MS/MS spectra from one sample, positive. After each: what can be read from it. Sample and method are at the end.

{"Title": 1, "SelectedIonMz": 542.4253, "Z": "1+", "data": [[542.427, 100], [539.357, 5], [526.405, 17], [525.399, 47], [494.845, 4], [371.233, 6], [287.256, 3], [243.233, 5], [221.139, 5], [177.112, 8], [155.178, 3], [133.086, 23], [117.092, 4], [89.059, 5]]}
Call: Ion C27H60NO9+, likely [M+NH4]+ of C27H56O9; structure open. Retention 6.5 min.
Peak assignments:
542.427: C27H60NO9+ (precursor)
525.399: C27H57O9+ (loss of NH3)
243.233: C15H31O2+
221.139: C10H21O5+
177.112: C8H17O4+
155.178: C11H23+
133.086: C6H13O3+
117.092: C6H13O2+
89.059: C4H9O2+
Candidates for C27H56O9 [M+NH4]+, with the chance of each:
CCCCCCCCCCCOCCOCCOCCOCCOCCOCCOCCOCCO: 0.47
something else: 0.53

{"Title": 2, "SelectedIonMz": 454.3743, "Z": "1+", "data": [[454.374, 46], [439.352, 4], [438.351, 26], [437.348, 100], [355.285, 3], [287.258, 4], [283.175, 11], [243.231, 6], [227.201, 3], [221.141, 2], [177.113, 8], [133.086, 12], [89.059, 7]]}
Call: Ion C23H52NO7+, likely [M+NH4]+ of C23H48O7; structure open. Class: Organooxygen compounds. Retention 6.5 min.
Peak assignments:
454.374: C23H52NO7+ (precursor)
437.348: C23H49O7+ (loss of NH3)
283.175: C12H27O7+
243.231: C15H31O2+
177.113: C8H17O4+
133.086: C6H13O3+
89.059: C4H9O2+
Candidates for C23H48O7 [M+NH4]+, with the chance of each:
CCCCCCCCCCCOCCOCCOCCOCCOCCOCCO: 0.50
something else: 0.50

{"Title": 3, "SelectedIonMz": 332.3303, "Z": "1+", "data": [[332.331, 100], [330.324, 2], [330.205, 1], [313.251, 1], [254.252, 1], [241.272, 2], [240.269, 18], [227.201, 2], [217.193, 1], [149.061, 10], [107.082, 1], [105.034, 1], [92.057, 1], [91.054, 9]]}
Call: The ion is C23H42N+. Retention 6.5 min.
Peak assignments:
332.331: C23H42N+ (precursor)
240.269: C16H34N+ (loss of C7H8)
91.054: C7H7+

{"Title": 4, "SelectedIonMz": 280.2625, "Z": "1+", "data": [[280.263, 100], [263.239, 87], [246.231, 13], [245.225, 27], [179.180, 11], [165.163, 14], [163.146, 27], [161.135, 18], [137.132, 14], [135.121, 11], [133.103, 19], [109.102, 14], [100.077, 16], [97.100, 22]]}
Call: The ion is C18H34NO+. Retention 7.1 min.
Peak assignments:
280.263: C18H34NO+ (precursor)
263.239: C18H31O+ (loss of NH3)
245.225: C18H29+ (loss of H2O + NH3)
179.180: C13H23+
165.163: C12H21+
137.132: C10H17+
109.102: C8H13+
97.100: C7H13+

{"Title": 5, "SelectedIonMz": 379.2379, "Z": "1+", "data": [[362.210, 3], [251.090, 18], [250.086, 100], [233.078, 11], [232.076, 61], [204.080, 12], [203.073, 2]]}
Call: Octocrylene, CCCCC(CC)COC(=O)C(C#N)=C(c1ccccc1)c1ccccc1; C24H27NO2, [M+NH4]+. No standard was run. Class: Benzene and substituted derivatives. Retention 7.5 min.
Peak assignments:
250.086: C16H12NO2+ (piece *OC(=O)C(C#N)=C(c1ccccc1)c1ccccc1)
204.080: C15H10N+ (piece *C(C#N)=C(c1ccccc1)c1ccccc1)
Candidates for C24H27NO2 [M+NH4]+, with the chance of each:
Octocrylene, CCCCC(CC)COC(=O)C(C#N)=C(c1ccccc1)c1ccccc1: 0.92
something else: 0.08

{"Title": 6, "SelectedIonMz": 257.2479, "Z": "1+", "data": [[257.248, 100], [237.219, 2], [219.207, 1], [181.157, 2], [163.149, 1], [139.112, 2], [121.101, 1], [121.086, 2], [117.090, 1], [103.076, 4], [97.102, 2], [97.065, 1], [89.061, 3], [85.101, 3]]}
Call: The ion is C16H33O2+. Class: Fatty Acyls. Retention 7.9 min.
Peak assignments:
257.248: C16H33O2+ (precursor)
139.112: C9H15O+
121.101: C9H13+
117.090: C6H13O2+
103.076: C5H11O2+
97.102: C7H13+
97.065: C6H9O+
85.101: C6H13+
Candidates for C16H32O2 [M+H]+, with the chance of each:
Methyl pentadecanoate, CCCCCCCCCCCCCCC(=O)OC: 0.25
Ethyl myristate, CCCCCCCCCCCCCC(=O)OCC: 0.05
something else: 0.70

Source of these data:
Species named by the depositors: Homo sapiens
Acquired on: maXis
Study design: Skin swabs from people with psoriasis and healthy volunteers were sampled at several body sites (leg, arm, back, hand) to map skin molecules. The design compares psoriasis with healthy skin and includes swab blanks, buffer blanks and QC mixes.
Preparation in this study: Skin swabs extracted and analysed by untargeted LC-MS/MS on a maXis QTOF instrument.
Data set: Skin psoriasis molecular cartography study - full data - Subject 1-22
